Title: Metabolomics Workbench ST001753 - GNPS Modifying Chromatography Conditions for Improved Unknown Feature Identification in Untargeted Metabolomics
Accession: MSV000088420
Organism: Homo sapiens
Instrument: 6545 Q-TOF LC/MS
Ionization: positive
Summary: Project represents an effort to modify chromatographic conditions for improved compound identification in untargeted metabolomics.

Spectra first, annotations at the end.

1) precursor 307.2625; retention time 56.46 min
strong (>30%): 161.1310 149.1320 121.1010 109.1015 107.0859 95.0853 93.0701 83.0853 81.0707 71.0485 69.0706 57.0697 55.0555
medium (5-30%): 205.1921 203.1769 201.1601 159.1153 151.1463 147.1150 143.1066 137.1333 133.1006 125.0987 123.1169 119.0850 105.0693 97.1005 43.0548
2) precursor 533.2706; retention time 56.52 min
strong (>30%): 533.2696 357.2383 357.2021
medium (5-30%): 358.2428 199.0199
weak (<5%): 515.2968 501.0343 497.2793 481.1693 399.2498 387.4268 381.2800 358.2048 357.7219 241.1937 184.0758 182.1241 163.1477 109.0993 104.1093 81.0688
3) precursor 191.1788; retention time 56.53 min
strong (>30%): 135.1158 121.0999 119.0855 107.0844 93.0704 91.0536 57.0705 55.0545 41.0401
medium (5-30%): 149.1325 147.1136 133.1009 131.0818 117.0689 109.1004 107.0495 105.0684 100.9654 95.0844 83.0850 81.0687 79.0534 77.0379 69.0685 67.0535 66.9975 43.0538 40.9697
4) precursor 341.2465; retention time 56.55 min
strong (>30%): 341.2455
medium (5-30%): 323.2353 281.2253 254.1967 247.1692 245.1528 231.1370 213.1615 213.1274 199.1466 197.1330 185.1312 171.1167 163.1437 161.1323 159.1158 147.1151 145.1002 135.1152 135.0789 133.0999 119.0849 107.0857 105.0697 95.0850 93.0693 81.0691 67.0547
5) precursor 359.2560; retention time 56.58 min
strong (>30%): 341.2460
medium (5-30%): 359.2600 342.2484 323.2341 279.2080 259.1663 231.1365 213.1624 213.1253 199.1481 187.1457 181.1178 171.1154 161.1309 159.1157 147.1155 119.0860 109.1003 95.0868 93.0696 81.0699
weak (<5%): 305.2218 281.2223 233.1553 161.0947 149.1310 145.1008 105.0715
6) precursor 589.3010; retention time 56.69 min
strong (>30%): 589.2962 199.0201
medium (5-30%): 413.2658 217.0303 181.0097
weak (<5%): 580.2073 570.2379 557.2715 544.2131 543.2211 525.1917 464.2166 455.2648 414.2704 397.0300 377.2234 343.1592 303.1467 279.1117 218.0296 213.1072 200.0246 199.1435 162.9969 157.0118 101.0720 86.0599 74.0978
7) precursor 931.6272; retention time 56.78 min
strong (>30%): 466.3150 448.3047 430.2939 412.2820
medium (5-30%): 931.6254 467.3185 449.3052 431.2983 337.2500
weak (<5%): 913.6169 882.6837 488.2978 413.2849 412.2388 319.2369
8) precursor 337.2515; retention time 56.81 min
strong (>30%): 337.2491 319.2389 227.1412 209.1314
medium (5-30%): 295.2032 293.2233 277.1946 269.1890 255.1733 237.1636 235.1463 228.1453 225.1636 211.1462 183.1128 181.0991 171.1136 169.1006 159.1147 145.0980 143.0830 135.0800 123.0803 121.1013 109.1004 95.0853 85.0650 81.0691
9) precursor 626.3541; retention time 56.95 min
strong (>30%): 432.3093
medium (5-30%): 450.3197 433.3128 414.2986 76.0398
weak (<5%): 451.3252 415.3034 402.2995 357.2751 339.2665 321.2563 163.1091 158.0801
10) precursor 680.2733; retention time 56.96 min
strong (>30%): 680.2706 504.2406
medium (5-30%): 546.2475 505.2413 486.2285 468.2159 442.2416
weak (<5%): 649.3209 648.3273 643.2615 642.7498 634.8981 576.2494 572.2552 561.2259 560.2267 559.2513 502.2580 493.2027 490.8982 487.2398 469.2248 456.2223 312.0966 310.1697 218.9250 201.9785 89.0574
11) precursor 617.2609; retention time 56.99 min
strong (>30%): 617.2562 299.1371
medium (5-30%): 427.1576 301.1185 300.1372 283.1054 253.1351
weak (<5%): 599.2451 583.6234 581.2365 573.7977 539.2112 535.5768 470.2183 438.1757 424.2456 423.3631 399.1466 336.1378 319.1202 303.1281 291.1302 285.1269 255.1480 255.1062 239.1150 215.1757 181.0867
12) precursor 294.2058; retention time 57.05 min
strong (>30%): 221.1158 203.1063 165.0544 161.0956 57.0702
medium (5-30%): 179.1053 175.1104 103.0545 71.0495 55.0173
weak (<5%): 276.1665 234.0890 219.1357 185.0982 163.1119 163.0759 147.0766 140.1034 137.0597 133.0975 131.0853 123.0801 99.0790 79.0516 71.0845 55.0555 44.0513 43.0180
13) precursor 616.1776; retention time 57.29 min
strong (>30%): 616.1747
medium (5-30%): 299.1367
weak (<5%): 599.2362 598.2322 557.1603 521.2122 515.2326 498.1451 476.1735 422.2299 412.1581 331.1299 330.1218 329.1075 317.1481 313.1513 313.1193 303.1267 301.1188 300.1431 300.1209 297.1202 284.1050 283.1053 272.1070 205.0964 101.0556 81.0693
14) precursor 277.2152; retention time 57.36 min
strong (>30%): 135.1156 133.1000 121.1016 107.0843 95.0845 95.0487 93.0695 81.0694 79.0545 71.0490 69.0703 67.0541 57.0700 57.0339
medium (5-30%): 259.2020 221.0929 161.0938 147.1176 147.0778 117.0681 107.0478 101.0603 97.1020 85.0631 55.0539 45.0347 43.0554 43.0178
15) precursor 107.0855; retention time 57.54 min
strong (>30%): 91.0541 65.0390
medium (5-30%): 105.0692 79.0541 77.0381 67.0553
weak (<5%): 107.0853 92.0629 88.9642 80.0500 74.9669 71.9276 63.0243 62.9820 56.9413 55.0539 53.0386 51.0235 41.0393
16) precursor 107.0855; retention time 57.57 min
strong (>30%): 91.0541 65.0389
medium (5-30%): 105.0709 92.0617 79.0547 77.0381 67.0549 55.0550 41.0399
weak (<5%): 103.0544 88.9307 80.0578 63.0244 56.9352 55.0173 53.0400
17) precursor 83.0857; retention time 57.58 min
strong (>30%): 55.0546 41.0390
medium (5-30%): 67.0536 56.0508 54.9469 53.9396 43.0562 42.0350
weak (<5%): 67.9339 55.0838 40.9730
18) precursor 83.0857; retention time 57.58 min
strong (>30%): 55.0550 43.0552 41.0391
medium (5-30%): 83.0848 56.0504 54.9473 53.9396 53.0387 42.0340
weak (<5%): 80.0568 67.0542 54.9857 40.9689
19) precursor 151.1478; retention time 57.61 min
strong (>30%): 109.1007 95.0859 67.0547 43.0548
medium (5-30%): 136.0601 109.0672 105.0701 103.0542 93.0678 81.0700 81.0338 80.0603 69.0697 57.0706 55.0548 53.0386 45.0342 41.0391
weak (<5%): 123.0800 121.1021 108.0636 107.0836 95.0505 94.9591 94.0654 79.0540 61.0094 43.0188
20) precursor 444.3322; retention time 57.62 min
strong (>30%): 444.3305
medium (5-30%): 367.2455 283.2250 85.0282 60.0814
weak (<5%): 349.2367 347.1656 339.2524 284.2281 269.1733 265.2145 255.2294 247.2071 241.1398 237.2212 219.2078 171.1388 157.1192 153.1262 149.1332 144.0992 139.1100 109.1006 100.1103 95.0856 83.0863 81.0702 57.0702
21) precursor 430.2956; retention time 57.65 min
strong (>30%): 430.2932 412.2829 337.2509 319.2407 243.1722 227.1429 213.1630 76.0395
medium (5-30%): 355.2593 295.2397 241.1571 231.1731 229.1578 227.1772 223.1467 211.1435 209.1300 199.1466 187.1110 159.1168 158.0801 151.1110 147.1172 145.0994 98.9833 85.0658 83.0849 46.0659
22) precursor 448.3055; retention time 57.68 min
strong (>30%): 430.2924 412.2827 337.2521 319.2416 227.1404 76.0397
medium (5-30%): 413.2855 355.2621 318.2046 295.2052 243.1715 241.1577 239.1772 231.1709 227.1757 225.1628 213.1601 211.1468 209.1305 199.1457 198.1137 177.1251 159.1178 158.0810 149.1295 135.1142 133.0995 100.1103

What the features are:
1 (307.2625): C20H35O2+; most likely C20H34O2 as [M+H]+. No structure assigned.
Assigned peaks: 161.1310 C12H17+; 159.1153 C12H15+; 149.1320 C11H17+; 143.1066 C8H15O2+; 137.1333 C10H17+; 133.1006 C10H13+; 123.1169 C9H15+; 121.1010 C9H13+; 119.0850 C9H11+; 109.1015 C8H13+; 107.0859 C8H11+; 105.0693 C8H9+; 97.1005 C7H13+; 95.0853 C7H11+; 93.0701 C7H9+; 83.0853 C6H11+; 81.0707 C6H9+; 71.0485 C4H7O+; 69.0706 C5H9+; 57.0697 C4H9+; 43.0548 C3H7+
2 (533.2706): C27H42NaO9+; most likely C27H42O9 as [M+Na]+. No structure assigned.
Structure candidates for C27H42O9 [M+Na]+, most likely first: 17alpha-hydroxypregnanolone glucuronide, CC(=O)C1(O)CCC2C3CCC4CC(OC5OC(C(=O)O)C(O)C(O)C5O)CCC4(C)C3CCC21C, p=0.09; CC12CCC(O)CC1CCC1C2CCC2(C)C(C(=O)COC3OC(C(=O)O)C(O)C(O)C3O)CCC12, p=0.05; none of these, p=0.86
Assigned peaks: 533.2696 C27H42NaO9+ precursor; 357.2383 C21H34NaO3+; 357.2021 C20H30NaO4+; 199.0199 C6H8NaO6+
3 (191.1788): Ion formula C14H23+; adduct and structure open.
Assigned peaks: 149.1325 C11H17+; 135.1158 C10H15+; 133.1009 C10H13+; 121.0999 C9H13+; 119.0855 C9H11+; 109.1004 C8H13+; 107.0844 C8H11+; 105.0684 C8H9+; 95.0844 C7H11+; 93.0704 C7H9+; 91.0536 C7H7+; 83.0850 C6H11+; 81.0687 C6H9+; 79.0534 C6H7+; 77.0379 C6H5+; 69.0685 C5H9+; 67.0535 C5H7+; 57.0705 C4H9+; 55.0545 C4H7+; 43.0538 C3H7+
4 (341.2465): Ion formula C23H33O2+; adduct and structure open. Likely class: Steroids and steroid derivatives.
Assigned peaks: 341.2455 C23H33O2+ precursor; 323.2353 C23H31O+; 281.2253 C21H29+; 247.1692 C16H23O2+; 245.1528 C16H21O2+; 231.1370 C15H19O2+; 213.1274 C15H17O+; 199.1466 C15H19+; 197.1330 C15H17+; 185.1312 C14H17+; 171.1167 C13H15+; 161.1323 C12H17+; 159.1158 C12H15+; 145.1002 C11H13+; 135.0789 C9H11O+; 133.0999 C10H13+; 119.0849 C9H11+; 107.0857 C8H11+; 105.0697 C8H9+; 95.0850 C7H11+; 93.0693 C7H9+; 81.0691 C6H9+; 67.0547 C5H7+
5 (359.2560): Ion formula C23H35O3+; adduct and structure open. Likely class: Steroids and steroid derivatives.
Assigned peaks: 359.2600 C23H35O3+ precursor; 341.2460 C23H33O2+; 323.2341 C23H31O+; 279.2080 C21H27+; 231.1365 C15H19O2+; 213.1624 C16H21+; 213.1253 C15H17O+; 199.1481 C15H19+; 171.1154 C13H15+; 161.1309 C12H17+; 161.0947 C11H13O+; 159.1157 C12H15+; 149.1310 C11H17+; 147.1155 C11H15+; 145.1008 C11H13+; 119.0860 C9H11+; 109.1003 C8H13+; 93.0696 C7H9+; 81.0699 C6H9+
6 (589.3010): Level 3: related to the [M+Na]+ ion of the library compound, CC(CC(=O)O)C1CCC2C3C(O)CC4CC(OC5OC(C(=O)O)C(O)C(O)C5O)CCC4(C)C3CCC12C, with +C (+12.0000 Da). 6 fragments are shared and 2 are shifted. So [M+Na]+ of C30H46O10. The formula is firmer than the structure.
Assigned peaks: 589.2962 C30H46NaO10+ precursor; 413.2658 C24H38NaO4+; 217.0303 C6H10NaO7+; 199.0201 C6H8NaO6+; 181.0097 C6H6NaO5+; 157.0118 C6H5O5+
7 (931.6272): Ion formula C52H87N2O12+; adduct and structure open. Likely class: Steroids and steroid derivatives.
Assigned peaks: 931.6254 C52H87N2O12+ precursor; 466.3150 C26H44NO6+; 448.3047 C26H42NO5+; 430.2939 C26H40NO4+; 412.2820 C26H38NO3+
8 (337.2515): Best ion formula, uncertain: C24H33O+.
Assigned peaks: 337.2491 C24H33O+ precursor; 319.2389 C24H31+; 295.2032 C21H27O+; 277.1946 C21H25+; 269.1890 C19H25O+; 255.1733 C18H23O+; 237.1636 C18H21+; 235.1463 C18H19+; 227.1412 C16H19O+; 225.1636 C17H21+; 211.1462 C16H19+; 209.1314 C16H17+; 169.1006 C13H13+; 135.0800 C9H11O+; 123.0803 C8H11O+; 121.1013 C9H13+; 109.1004 C8H13+; 95.0853 C7H11+; 85.0650 C5H9O+; 81.0691 C6H9+
9 (626.3541): C32H52NO11+; most likely C32H51NO11 as [M+H]+. No structure assigned.
Structure candidates for C32H51NO11 [M+H]+, most likely first: Glycochenodeoxycholic acid 3-glucuronide, CC(CCC(=O)NCC(=O)O)C1CCC2C3C(O)CC4CC(OC5OC(C(=O)O)C(O)C(O)C5O)CCC4(C)C3CCC12C, p=0.24; CC(CCC(=O)NCC(=O)O)C1CCC2C3CCC4CC(OC5OC(C(=O)O)C(O)C(O)C5O)CCC4(C)C3CC(O)C12C (in silico), p=0.04; none of these, p=0.72
Assigned peaks: 450.3197 C26H44NO5+; 432.3093 C26H42NO4+; 414.2986 C26H40NO3+; 339.2665 C24H35O+; 76.0398 C2H6NO2+
10 (680.2733): Not annotated.
11 (617.2609): C33H37N4O8+; most likely C33H36N4O8 as [M+H]+. No structure assigned. Likely class: Tetrapyrroles and derivatives.
Structure candidates for C33H36N4O8 [M+H]+, most likely first: C=CC1=C(C)C(=Cc2[nH]c(Cc3[nH]c(C=C4NC(=O)C(C)C4=CC(=O)O)c(C)c3CCC(=O)O)c(CCC(=O)O)c2C)NC1=O (in silico), p=0.06; CC(=O)c1c(O)[nH]c(C=C2N=C(CC3=NC(=Cc4[nH]c(O)c(C(C)=O)c4C)C(C)=C3CCC(=O)O)C(CCC(=O)O)=C2C)c1C, p=0.05; C=CC1=C(C)C(=O)NC1=Cc1[nH]c(Cc2[nH]c(C=C3NC(=O)C(CC(=O)O)=C3C)c(C)c2CCC(=O)O)c(CCC(=O)O)c1C (in silico), p=0.03; none of these, p=0.86
Assigned peaks: 617.2562 C33H37N4O8+ precursor; 427.1576 C21H23N4O6+; 301.1185 C16H17N2O4+; 299.1371 C17H19N2O3+; 283.1054 C16H15N2O3+
12 (294.2058): Ion formula C17H28NO3+; adduct and structure open.
Assigned peaks: 221.1158 C13H17O3+; 179.1053 C11H15O2+; 175.1104 C12H15O+; 165.0544 C9H9O3+; 161.0956 C11H13O+; 123.0801 C8H11O+; 103.0545 C8H7+; 71.0495 C4H7O+; 57.0702 C4H9+; 55.0173 C3H3O+
13 (616.1776): No annotation.
14 (277.2152): Ion formula C18H29O2+; adduct and structure open.
Assigned peaks: 147.1176 C11H15+; 135.1156 C10H15+; 133.1000 C10H13+; 121.1016 C9H13+; 107.0843 C8H11+; 107.0478 C7H7O+; 101.0603 C5H9O2+; 97.1020 C7H13+; 95.0845 C7H11+; 95.0487 C6H7O+; 93.0695 C7H9+; 81.0694 C6H9+; 79.0545 C6H7+; 71.0490 C4H7O+; 69.0703 C5H9+; 67.0541 C5H7+; 57.0700 C4H9+; 57.0339 C3H5O+; 55.0539 C4H7+; 45.0347 C2H5O+; 43.0178 C2H3O+
15 (107.0855): Ion formula C8H11+; adduct and structure open. May be an in-source fragment.
Assigned peaks: 107.0853 C8H11+ precursor; 91.0541 C7H7+; 79.0541 C6H7+; 77.0381 C6H5+; 67.0553 C5H7+; 65.0390 C5H5+; 41.0393 C3H5+
16 (107.0855): Ion formula C8H11+; adduct and structure open. May be an in-source fragment.
Assigned peaks: 91.0541 C7H7+; 79.0547 C6H7+; 77.0381 C6H5+; 67.0549 C5H7+; 65.0389 C5H5+; 55.0550 C4H7+
17 (83.0857): Ion formula C6H11+; adduct and structure open. May be an in-source fragment.
Assigned peaks: 67.0536 C5H7+; 55.0546 C4H7+; 41.0390 C3H5+
18 (83.0857): Ion formula C6H11+; adduct and structure open. May be an in-source fragment.
Assigned peaks: 83.0848 C6H11+ precursor; 55.0550 C4H7+; 53.0387 C4H5+; 43.0552 C3H7+; 41.0391 C3H5+
19 (151.1478): Ion formula C11H19+; adduct and structure open.
Assigned peaks: 109.1007 C8H13+; 95.0859 C7H11+; 81.0700 C6H9+; 79.0540 C6H7+; 69.0697 C5H9+; 67.0547 C5H7+; 57.0706 C4H9+; 55.0548 C4H7+; 53.0386 C4H5+; 43.0548 C3H7+; 41.0391 C3H5+
20 (444.3322): Level 3: CAR 17:1;O2 | C24H45NO6 | [M+H]+.
Assigned peaks: 444.3305 C24H46NO6+ precursor; 367.2455 C21H35O5+; 349.2367 C21H33O4+; 339.2524 C20H35O4+; 283.2250 C17H31O3+; 269.1733 C15H25O4+; 265.2145 C17H29O2+; 237.2212 C16H29O+; 153.1262 C10H17O+; 149.1332 C11H17+; 109.1006 C8H13+; 95.0856 C7H11+; 85.0282 C4H5O2+; 83.0863 C6H11+; 60.0814 C3H10N+; 57.0702 C4H9+
21 (430.2956): Ion formula C26H40NO4+; adduct and structure open. Likely class: Steroids and steroid derivatives.
Assigned peaks: 430.2932 C26H40NO4+ precursor; 412.2829 C26H38NO3+; 337.2509 C24H33O+; 319.2407 C24H31+; 295.2397 C22H31+; 243.1722 C17H23O+; 241.1571 C17H21O+; 231.1731 C16H23O+; 229.1578 C16H21O+; 227.1772 C17H23+; 227.1429 C16H19O+; 223.1467 C17H19+; 213.1630 C16H21+; 199.1466 C15H19+; 187.1110 C13H15O+; 159.1168 C12H15+; 158.0801 C7H12NO3+; 151.1110 C10H15O+; 147.1172 C11H15+; 85.0658 C5H9O+; 83.0849 C6H11+; 76.0395 C2H6NO2+; 46.0659 C2H8N+
22 (448.3055): Ion formula C26H42NO5+; adduct and structure open. Likely class: Steroids and steroid derivatives.
Assigned peaks: 430.2924 C26H40NO4+; 412.2827 C26H38NO3+; 355.2621 C24H35O2+; 337.2521 C24H33O+; 319.2416 C24H31+; 318.2046 C19H28NO3+; 241.1577 C17H21O+; 239.1772 C18H23+; 225.1628 C17H21+; 211.1468 C16H19+; 209.1305 C16H17+; 159.1178 C12H15+; 158.0810 C7H12NO3+; 76.0397 C2H6NO2+
